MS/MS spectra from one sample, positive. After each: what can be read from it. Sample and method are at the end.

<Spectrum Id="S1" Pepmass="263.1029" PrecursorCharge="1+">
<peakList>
<p Mz="110.0714" intensity="2"/>
<p Mz="120.0808" intensity="2"/>
<p Mz="129.1024" intensity="3"/>
<p Mz="148.0759" intensity="1"/>
<p Mz="156.0820" intensity="2"/>
<p Mz="160.0758" intensity="2"/>
<p Mz="169.0860" intensity="2"/>
<p Mz="171.0918" intensity="6" assignment="C11H11N2+ (C2H4O4 lost)"/>
<p Mz="172.0757" intensity="4" assignment="C11H10NO+ (C2H5NO3 lost)"/>
<p Mz="174.0915" intensity="3" assignment="C11H12NO+ (C2H3NO3 lost)"/>
<p Mz="184.0759" intensity="4" assignment="C12H10NO+ (CH5NO3 lost)"/>
<p Mz="199.0867" intensity="22" assignment="C12H11N2O+ (CH2O2 + H2O lost)"/>
<p Mz="200.0707" intensity="15" assignment="C12H10NO2+ (CH5NO2 lost)"/>
<p Mz="201.1024" intensity="4" assignment="C12H13N2O+ (CH2O3 lost)"/>
<p Mz="202.0863" intensity="12" assignment="C12H12NO2+ (CH3NO2 lost)"/>
<p Mz="217.0974" intensity="65" assignment="C12H13N2O2+ (CH2O2 lost)"/>
<p Mz="218.0815" intensity="12" assignment="C12H12NO3+ (CH3NO lost)"/>
<p Mz="218.1005" intensity="5"/>
<p Mz="219.1134" intensity="2"/>
<p Mz="228.0657" intensity="30" assignment="C13H10NO3+ (H2O + NH3 lost)"/>
<p Mz="229.0691" intensity="3"/>
<p Mz="245.0923" intensity="17" assignment="C13H13N2O3+ (H2O lost)"/>
<p Mz="246.0763" intensity="53" assignment="C13H12NO4+ (NH3 lost)"/>
<p Mz="246.0965" intensity="2"/>
<p Mz="247.0798" intensity="4"/>
<p Mz="263.1028" intensity="100" assignment="precursor"/>
</peakList>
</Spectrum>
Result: Likely formula C13H14N2O4 ([M+H]+, ion C13H15N2O4+). Retention 0.9 min.

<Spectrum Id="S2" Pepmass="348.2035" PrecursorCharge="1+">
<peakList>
<p Mz="106.0500" intensity="2" assignment="C3H8NO3+"/>
<p Mz="110.0715" intensity="4" assignment="C5H8N3+"/>
<p Mz="112.0871" intensity="3" assignment="C5H10N3+"/>
<p Mz="116.0708" intensity="2" assignment="C5H10NO2+"/>
<p Mz="120.0809" intensity="4"/>
<p Mz="129.1024" intensity="9"/>
<p Mz="130.0500" intensity="2" assignment="C5H8NO3+"/>
<p Mz="132.1021" intensity="2" assignment="C6H14NO2+"/>
<p Mz="136.0620" intensity="2" assignment="C5H6N5+"/>
<p Mz="136.0760" intensity="2" assignment="C8H10NO+"/>
<p Mz="140.0820" intensity="2" assignment="C6H10N3O+"/>
<p Mz="141.1024" intensity="7" assignment="C7H13N2O+"/>
<p Mz="156.0774" intensity="2" assignment="C6H10N3O2+"/>
<p Mz="157.1451" intensity="5" assignment="C7H17N4+"/>
<p Mz="166.0977" intensity="2" assignment="C8H12N3O+"/>
<p Mz="173.1288" intensity="3" assignment="C8H17N2O2+"/>
<p Mz="175.1191" intensity="2" assignment="C6H15N4O2+"/>
<p Mz="183.1243" intensity="10" assignment="C8H15N4O+"/>
<p Mz="189.0871" intensity="3"/>
<p Mz="192.1019" intensity="2" assignment="C11H14NO2+"/>
<p Mz="201.1237" intensity="3" assignment="C9H17N2O3+"/>
<p Mz="201.1348" intensity="6" assignment="C8H17N4O2+"/>
<p Mz="203.1027" intensity="2"/>
<p Mz="217.0824" intensity="2"/>
<p Mz="229.1186" intensity="2"/>
<p Mz="230.1224" intensity="2"/>
<p Mz="261.1238" intensity="10" assignment="C14H17N2O3+ (C3H9N3 lost)"/>
<p Mz="283.1144" intensity="2"/>
<p Mz="288.1343" intensity="2" assignment="C15H18N3O3+ (C2H8N2 lost)"/>
<p Mz="288.1703" intensity="2" assignment="C16H22N3O2+ (CH4N2O lost)"/>
<p Mz="289.1550" intensity="25" assignment="C16H21N2O3+ (CH5N3 lost)"/>
<p Mz="290.1588" intensity="3"/>
<p Mz="305.1614" intensity="2" assignment="C15H21N4O3+ (C2H5N lost)"/>
<p Mz="331.1770" intensity="16" assignment="C17H23N4O3+ (NH3 lost)"/>
<p Mz="332.1793" intensity="2"/>
<p Mz="348.2036" intensity="100" assignment="precursor"/>
</peakList>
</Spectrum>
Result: Level 4: C17H25N5O3 | [M+H]+. Retention 1.5 min.

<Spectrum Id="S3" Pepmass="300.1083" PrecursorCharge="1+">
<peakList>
<p Mz="109.0286" intensity="5" assignment="C6H5O2+"/>
<p Mz="116.0708" intensity="7" assignment="C5H10NO2+"/>
<p Mz="120.0445" intensity="100" assignment="C7H6NO+"/>
<p Mz="120.0809" intensity="4"/>
<p Mz="121.0479" intensity="4"/>
<p Mz="127.0391" intensity="11" assignment="C6H7O3+"/>
<p Mz="129.1024" intensity="4"/>
<p Mz="132.0445" intensity="2"/>
<p Mz="134.0602" intensity="3"/>
<p Mz="138.0551" intensity="70" assignment="C7H8NO2+"/>
<p Mz="139.0583" intensity="3"/>
<p Mz="141.1024" intensity="2"/>
<p Mz="143.1181" intensity="4"/>
<p Mz="145.0497" intensity="5" assignment="C6H9O4+"/>
<p Mz="156.1386" intensity="27"/>
<p Mz="157.1338" intensity="3"/>
<p Mz="159.1130" intensity="3"/>
<p Mz="162.0551" intensity="10" assignment="C9H8NO2+"/>
<p Mz="180.0657" intensity="8" assignment="C9H10NO3+"/>
<p Mz="198.0552" intensity="25" assignment="C12H8NO2+"/>
<p Mz="211.1080" intensity="10"/>
<p Mz="214.1313" intensity="2"/>
<p Mz="216.0658" intensity="7" assignment="C12H10NO3+ (CH8O4 lost)"/>
<p Mz="228.0659" intensity="5" assignment="C13H10NO3+ (H8O4 lost)"/>
<p Mz="246.0764" intensity="8" assignment="C13H12NO4+ (3 H2O lost)"/>
<p Mz="264.0870" intensity="18" assignment="C13H14NO5+ (2 H2O lost)"/>
<p Mz="282.0764" intensity="4"/>
</peakList>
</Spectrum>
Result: Likely formula C13H17NO7 ([M+H]+, ion C13H18NO7+). Retention 1.9 min.
Structure candidates for C13H17NO7 [M+H]+, most likely first: 11% O=C(O)c1ccccc1NC1OC(CO)C(O)C(O)C1O; 6% anthraniloyl-O-glucose, Nc1ccccc1C(=O)OC1OC(CO)C(O)C(O)C1O; 83% none of these

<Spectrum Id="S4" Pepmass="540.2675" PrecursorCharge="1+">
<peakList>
<p Mz="102.0552" intensity="14" assignment="C4H8NO2+"/>
<p Mz="110.0715" intensity="44" assignment="C5H8N3+"/>
<p Mz="115.0868" intensity="13" assignment="C5H11N2O+"/>
<p Mz="116.0709" intensity="23" assignment="C5H10NO2+"/>
<p Mz="120.0809" intensity="25"/>
<p Mz="127.0868" intensity="27" assignment="C6H11N2O+"/>
<p Mz="129.1024" intensity="100"/>
<p Mz="130.0501" intensity="12" assignment="C5H8NO3+"/>
<p Mz="132.1021" intensity="52" assignment="C6H14NO2+"/>
<p Mz="136.0759" intensity="92" assignment="C8H10NO+"/>
<p Mz="145.0610" intensity="40" assignment="C5H9N2O3+"/>
<p Mz="147.1125" intensity="16" assignment="C6H15N2O2+"/>
<p Mz="148.0606" intensity="15" assignment="C5H10NO4+"/>
<p Mz="155.0819" intensity="16" assignment="C7H11N2O2+"/>
<p Mz="155.1181" intensity="13" assignment="C8H15N2O+"/>
<p Mz="171.0768" intensity="14" assignment="C7H11N2O3+"/>
<p Mz="173.1288" intensity="12" assignment="C8H17N2O2+"/>
<p Mz="175.1193" intensity="16" assignment="C6H15N4O2+"/>
<p Mz="183.1497" intensity="19" assignment="C10H19N2O+"/>
<p Mz="187.1080" intensity="14" assignment="C8H15N2O3+"/>
<p Mz="192.1021" intensity="56" assignment="C11H14NO2+"/>
<p Mz="201.1237" intensity="28" assignment="C9H17N2O3+"/>
<p Mz="219.1341" intensity="27" assignment="C9H19N2O4+"/>
<p Mz="226.1193" intensity="13" assignment="C10H16N3O3+"/>
<p Mz="237.1239" intensity="85" assignment="C12H17N2O3+"/>
<p Mz="240.1351" intensity="18" assignment="C11H18N3O3+"/>
<p Mz="246.1092" intensity="18" assignment="C9H16N3O5+"/>
<p Mz="247.1080" intensity="31" assignment="C13H15N2O3+"/>
<p Mz="258.1450" intensity="35" assignment="C11H20N3O4+"/>
<p Mz="265.1187" intensity="74" assignment="C13H17N2O4+"/>
<p Mz="276.1557" intensity="19" assignment="C11H22N3O5+"/>
<p Mz="304.1292" intensity="45" assignment="C15H18N3O4+"/>
<p Mz="359.1922" intensity="21" assignment="C15H27N4O6+"/>
<p Mz="391.1627" intensity="13"/>
<p Mz="483.2761" intensity="17"/>
<p Mz="522.2563" intensity="14" assignment="C24H36N5O8+ (H2O lost)"/>
</peakList>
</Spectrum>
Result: Likely formula C24H37N5O9 ([M+H]+, ion C24H38N5O9+). Retention 2.0 min.

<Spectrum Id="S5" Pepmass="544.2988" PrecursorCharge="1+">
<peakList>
<p Mz="102.0551" intensity="26" assignment="C4H8NO2+"/>
<p Mz="110.0714" intensity="32" assignment="C5H8N3+"/>
<p Mz="116.0707" intensity="21" assignment="C5H10NO2+"/>
<p Mz="120.0810" intensity="18"/>
<p Mz="129.1024" intensity="76"/>
<p Mz="132.1021" intensity="22" assignment="C6H14NO2+"/>
<p Mz="136.0761" intensity="16" assignment="C8H10NO+"/>
<p Mz="147.0767" intensity="13" assignment="C5H11N2O3+"/>
<p Mz="155.0817" intensity="15" assignment="C7H11N2O2+"/>
<p Mz="157.0974" intensity="39" assignment="C7H13N2O2+"/>
<p Mz="169.1339" intensity="16" assignment="C9H17N2O+"/>
<p Mz="173.1287" intensity="17" assignment="C8H17N2O2+"/>
<p Mz="183.1132" intensity="14" assignment="C9H15N2O2+"/>
<p Mz="183.1494" intensity="18" assignment="C10H19N2O+"/>
<p Mz="185.0923" intensity="59" assignment="C8H13N2O3+"/>
<p Mz="187.1079" intensity="15" assignment="C8H15N2O3+"/>
<p Mz="197.1289" intensity="16" assignment="C10H17N2O2+"/>
<p Mz="199.1082" intensity="16" assignment="C9H15N2O3+"/>
<p Mz="201.1236" intensity="28" assignment="C9H17N2O3+"/>
<p Mz="211.1443" intensity="13" assignment="C11H19N2O2+"/>
<p Mz="213.1234" intensity="14" assignment="C10H17N2O3+"/>
<p Mz="217.1188" intensity="33" assignment="C9H17N2O4+"/>
<p Mz="227.1031" intensity="26" assignment="C10H15N2O4+"/>
<p Mz="229.1186" intensity="22" assignment="C10H17N2O4+"/>
<p Mz="229.1341" intensity="14" assignment="C14H17N2O+"/>
<p Mz="229.1551" intensity="46" assignment="C11H21N2O3+"/>
<p Mz="245.1134" intensity="20" assignment="C10H17N2O5+"/>
<p Mz="256.1659" intensity="52" assignment="C12H22N3O3+"/>
<p Mz="286.1407" intensity="15" assignment="C12H20N3O5+"/>
<p Mz="296.1250" intensity="16" assignment="C13H18N3O5+"/>
<p Mz="314.1351" intensity="100" assignment="C13H20N3O6+"/>
<p Mz="326.1712" intensity="14" assignment="C15H24N3O5+"/>
<p Mz="385.2088" intensity="30" assignment="C17H29N4O6+"/>
<p Mz="413.2036" intensity="36" assignment="C18H29N4O7+"/>
<p Mz="424.2061" intensity="77"/>
<p Mz="431.2123" intensity="13" assignment="C18H31N4O8+"/>
</peakList>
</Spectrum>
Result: Likely formula C24H41N5O9 ([M+H]+, ion C24H42N5O9+). Retention 2.3 min.
Structure candidates for C24H41N5O9 [M+H]+, most likely first: 10% CC(C)CC(NC(=O)C(NC(=O)C(CCC(=O)O)NC(=O)C1CCCN1C(=O)C(N)CO)C(C)C)C(=O)O (in silico); 5% CCC(C)C(NC(=O)C(NC(=O)C(CCC(=O)O)NC(=O)C1CCCN1C(=O)C(N)CO)C(C)C)C(=O)O (in silico); 85% none of these

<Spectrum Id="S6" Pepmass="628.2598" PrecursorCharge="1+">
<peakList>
<p Mz="110.0714" intensity="11" assignment="C5H8N3+"/>
<p Mz="116.0707" intensity="6" assignment="C5H10NO2+"/>
<p Mz="120.0809" intensity="6"/>
<p Mz="127.0865" intensity="4" assignment="C6H11N2O+"/>
<p Mz="129.1023" intensity="20"/>
<p Mz="136.0757" intensity="5"/>
<p Mz="148.0604" intensity="4"/>
<p Mz="155.0817" intensity="7" assignment="C7H11N2O2+"/>
<p Mz="169.1337" intensity="6" assignment="C9H17N2O+"/>
<p Mz="171.0767" intensity="5" assignment="C7H11N2O3+"/>
<p Mz="173.1287" intensity="36" assignment="C8H17N2O2+"/>
<p Mz="183.1129" intensity="4" assignment="C9H15N2O2+"/>
<p Mz="183.1495" intensity="6" assignment="C10H19N2O+"/>
<p Mz="197.1290" intensity="7" assignment="C10H17N2O2+"/>
<p Mz="199.0713" intensity="4"/>
<p Mz="201.1236" intensity="36" assignment="C9H17N2O3+"/>
<p Mz="211.1439" intensity="5" assignment="C11H19N2O2+"/>
<p Mz="213.1236" intensity="4" assignment="C10H17N2O3+"/>
<p Mz="215.1392" intensity="5" assignment="C10H19N2O3+"/>
<p Mz="217.0822" intensity="22" assignment="C8H13N2O5+"/>
<p Mz="226.1548" intensity="3"/>
<p Mz="229.1548" intensity="3"/>
<p Mz="245.0771" intensity="15" assignment="C9H13N2O6+"/>
<p Mz="254.1502" intensity="5" assignment="C12H20N3O3+"/>
<p Mz="272.1609" intensity="9" assignment="C12H22N3O4+"/>
<p Mz="281.0900" intensity="4"/>
<p Mz="312.1555" intensity="5" assignment="C14H22N3O5+"/>
<p Mz="314.2078" intensity="4" assignment="C15H28N3O4+"/>
<p Mz="315.0591" intensity="5" assignment="C8H16N2O9P+"/>
<p Mz="329.1827" intensity="5"/>
<p Mz="330.1664" intensity="100" assignment="C14H24N3O6+"/>
<p Mz="331.1698" intensity="13"/>
<p Mz="428.1437" intensity="9" assignment="C14H27N3O10P+"/>
<p Mz="530.2828" intensity="16" assignment="C23H40N5O9+ (H3PO4 lost)"/>
<p Mz="531.2843" intensity="4"/>
<p Mz="585.3741" intensity="6"/>
</peakList>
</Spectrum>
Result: Likely formula C23H42N5O13P ([M+H]+, ion C23H43N5O13P+). Retention 2.4 min.

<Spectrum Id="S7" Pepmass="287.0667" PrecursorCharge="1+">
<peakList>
<p Mz="110.0965" intensity="2"/>
<p Mz="128.1071" intensity="9"/>
<p Mz="129.1024" intensity="3"/>
<p Mz="195.0556" intensity="22" assignment="C12H7N2O+ (C2H4O4 lost)"/>
<p Mz="197.0712" intensity="9" assignment="C12H9N2O+ (C2H2O4 lost)"/>
<p Mz="259.0717" intensity="100" assignment="C13H11N2O4+ (CO lost)"/>
<p Mz="260.0753" intensity="9"/>
<p Mz="287.0667" intensity="96" assignment="precursor"/>
</peakList>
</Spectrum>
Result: Likely formula C14H10N2O5 ([M+H]+, ion C14H11N2O5+). Retention 2.6 min.
Structure candidates for C14H10N2O5 [M+H]+, most likely first: 10% O=C(O)c1cc2c([nH]c3ccccc32)c(C(O)C(=O)O)n1 (in silico); 3% O=C(O)Cc1nc(C(=O)O)cc2c1[nH]c1ccc(O)cc12 (in silico); 87% none of these

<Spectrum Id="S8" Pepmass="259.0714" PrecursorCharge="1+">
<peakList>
<p Mz="132.1021" intensity="6"/>
<p Mz="169.0765" intensity="1"/>
<p Mz="172.9525" intensity="2"/>
<p Mz="195.0556" intensity="2"/>
<p Mz="195.9684" intensity="2"/>
<p Mz="203.0819" intensity="2"/>
<p Mz="213.0661" intensity="31" assignment="C12H9N2O2+ (CH2O2 lost)"/>
<p Mz="214.0694" intensity="2"/>
<p Mz="231.0767" intensity="68" assignment="C12H11N2O3+ (CO lost)"/>
<p Mz="232.0802" intensity="5"/>
<p Mz="259.0717" intensity="100" assignment="precursor"/>
</peakList>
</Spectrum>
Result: Likely formula C13H10N2O4 ([M+H]+, ion C13H11N2O4+). Retention 2.7 min.

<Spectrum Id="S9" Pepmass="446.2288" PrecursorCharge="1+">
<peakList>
<p Mz="110.0716" intensity="3"/>
<p Mz="112.1123" intensity="4" assignment="C7H14N+"/>
<p Mz="116.0708" intensity="3"/>
<p Mz="120.0809" intensity="24"/>
<p Mz="124.0759" intensity="18" assignment="C7H10NO+"/>
<p Mz="129.1023" intensity="3"/>
<p Mz="140.0708" intensity="26" assignment="C7H10NO2+"/>
<p Mz="141.0741" intensity="3"/>
<p Mz="146.0966" intensity="34" assignment="C10H12N+"/>
<p Mz="158.1177" intensity="5" assignment="C8H16NO2+"/>
<p Mz="168.0657" intensity="22" assignment="C8H10NO3+"/>
<p Mz="188.0708" intensity="3"/>
<p Mz="209.0560" intensity="5" assignment="C9H9N2O4+"/>
<p Mz="215.1550" intensity="3"/>
<p Mz="243.1496" intensity="93" assignment="C15H19N2O+"/>
<p Mz="244.1532" intensity="7"/>
<p Mz="259.1809" intensity="12" assignment="C16H23N2O+"/>
<p Mz="271.1445" intensity="28" assignment="C16H19N2O2+"/>
<p Mz="272.1476" intensity="4"/>
<p Mz="279.1707" intensity="7" assignment="C15H23N2O3+"/>
<p Mz="287.1394" intensity="14" assignment="C16H19N2O3+"/>
<p Mz="289.1548" intensity="12" assignment="C16H21N2O3+"/>
<p Mz="297.1233" intensity="4"/>
<p Mz="305.1864" intensity="100" assignment="C17H25N2O3+"/>
<p Mz="306.1896" intensity="14"/>
<p Mz="315.0983" intensity="4"/>
<p Mz="315.1346" intensity="7" assignment="C17H19N2O4+"/>
<p Mz="351.6790" intensity="13"/>
<p Mz="356.2338" intensity="13" assignment="C21H30N3O2+ (C2H2O4 lost)"/>
<p Mz="377.1463" intensity="12"/>
<p Mz="400.2235" intensity="5" assignment="C22H30N3O4+ (CH2O2 lost)"/>
<p Mz="402.2392" intensity="66" assignment="C22H32N3O4+ (CO2 lost)"/>
<p Mz="403.2430" intensity="14"/>
<p Mz="425.2138" intensity="8"/>
<p Mz="425.7151" intensity="3"/>
<p Mz="446.2278" intensity="8" assignment="precursor"/>
</peakList>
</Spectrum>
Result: Likely formula C23H31N3O6 ([M+H]+, ion C23H32N3O6+). Likely class: Carboxylic acids and derivatives. Retention 3.7 min.

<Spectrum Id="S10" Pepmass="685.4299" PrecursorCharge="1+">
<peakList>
<p Mz="103.0392" intensity="5" assignment="C4H7O3+"/>
<p Mz="120.0809" intensity="6"/>
<p Mz="133.0861" intensity="4"/>
<p Mz="183.1495" intensity="54" assignment="C10H19N2O+"/>
<p Mz="184.1528" intensity="4"/>
<p Mz="211.1444" intensity="100" assignment="C11H19N2O2+"/>
<p Mz="212.1481" intensity="7"/>
<p Mz="217.1339" intensity="19" assignment="C13H17N2O+"/>
<p Mz="227.1756" intensity="3"/>
<p Mz="231.1707" intensity="35" assignment="C11H23N2O3+"/>
<p Mz="245.1289" intensity="38" assignment="C14H17N2O2+"/>
<p Mz="246.1322" intensity="2"/>
<p Mz="296.2339" intensity="4" assignment="C16H30N3O2+"/>
<p Mz="324.2287" intensity="51" assignment="C17H30N3O3+"/>
<p Mz="325.2319" intensity="4"/>
<p Mz="342.1818" intensity="21" assignment="C19H24N3O3+"/>
<p Mz="343.1856" intensity="2"/>
<p Mz="358.2126" intensity="4" assignment="C20H28N3O3+"/>
<p Mz="427.2708" intensity="10"/>
<p Mz="441.3077" intensity="49" assignment="C22H41N4O5+"/>
<p Mz="442.3106" intensity="7"/>
<p Mz="455.2660" intensity="25" assignment="C25H35N4O4+"/>
<p Mz="456.2698" intensity="5"/>
<p Mz="471.2971" intensity="5" assignment="C26H39N4O4+"/>
<p Mz="540.3560" intensity="7" assignment="C30H46N5O4+"/>
<p Mz="568.3500" intensity="9" assignment="C31H46N5O5+"/>
<p Mz="588.3759" intensity="7" assignment="C31H50N5O6+ (C5H7NO lost)"/>
<p Mz="685.4290" intensity="4" assignment="precursor"/>
</peakList>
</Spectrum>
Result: Likely formula C36H56N6O7 ([M+H]+, ion C36H57N6O7+). Likely class: Polypeptides. Retention 4.1 min.
Structure candidates for C36H56N6O7 [M+H]+, most likely first: 30% CCC(C)C(NC(=O)C(NC(=O)C1CCCN1C(=O)C(Cc1ccccc1)NC(=O)C1CCCN1)C(C)CC)C(=O)NC(C(=O)O)C(C)C; 70% none of these

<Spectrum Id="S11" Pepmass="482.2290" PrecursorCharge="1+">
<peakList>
<p Mz="120.0810" intensity="100"/>
<p Mz="121.0843" intensity="5"/>
<p Mz="144.0809" intensity="4" assignment="C10H10N+"/>
<p Mz="146.0966" intensity="25" assignment="C10H12N+"/>
<p Mz="190.0864" intensity="20" assignment="C11H12NO2+"/>
<p Mz="222.1281" intensity="4"/>
<p Mz="291.1706" intensity="5" assignment="C16H23N2O3+"/>
<p Mz="293.1652" intensity="30" assignment="C19H21N2O+"/>
<p Mz="294.1686" intensity="3"/>
<p Mz="321.1602" intensity="3"/>
<p Mz="337.1551" intensity="39" assignment="C20H21N2O3+"/>
<p Mz="338.1585" intensity="5"/>
</peakList>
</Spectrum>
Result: Likely formula C26H31N3O6 ([M+H]+, ion C26H32N3O6+). Retention 5.0 min.

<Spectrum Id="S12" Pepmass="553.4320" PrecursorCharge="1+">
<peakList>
<p Mz="103.0391" intensity="3"/>
<p Mz="123.0806" intensity="4"/>
<p Mz="131.0704" intensity="3"/>
<p Mz="133.0861" intensity="100" assignment="C6H13O3+"/>
<p Mz="134.0894" intensity="3"/>
<p Mz="177.1124" intensity="24" assignment="C8H17O4+"/>
<p Mz="221.1386" intensity="3"/>
<p Mz="239.1492" intensity="3"/>
<p Mz="283.1754" intensity="4"/>
<p Mz="327.2019" intensity="23" assignment="C14H31O8+"/>
<p Mz="371.2278" intensity="3"/>
</peakList>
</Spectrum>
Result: Likely formula C29H60O9 ([M+H]+, ion C29H61O9+). Retention 8.0 min.
Structure candidates for C29H60O9 [M+H]+, most likely first: 25% CCCCCCCCCCCCCOCCOCCOCCOCCOCCOCCOCCOCCO; 5% CC(C)CCCCCCCCCCOCCOCCOCCOCCOCCOCCOCCOCCO; 70% none of these

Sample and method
Organism or sample type: Variovorax sp. GV004
Mass spectrometer: Q Exactive
Preparation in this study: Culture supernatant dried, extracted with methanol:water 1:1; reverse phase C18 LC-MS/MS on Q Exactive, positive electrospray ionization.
Medium: R2A
Method: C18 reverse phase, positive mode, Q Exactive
Extract: methanol-water (1:1)
Strain: Variovorax sp. GV004
Material: culture supernatant
Project: Populus trees 153 microbial isolates
Keywords: Populus tree, Plant-microbiome
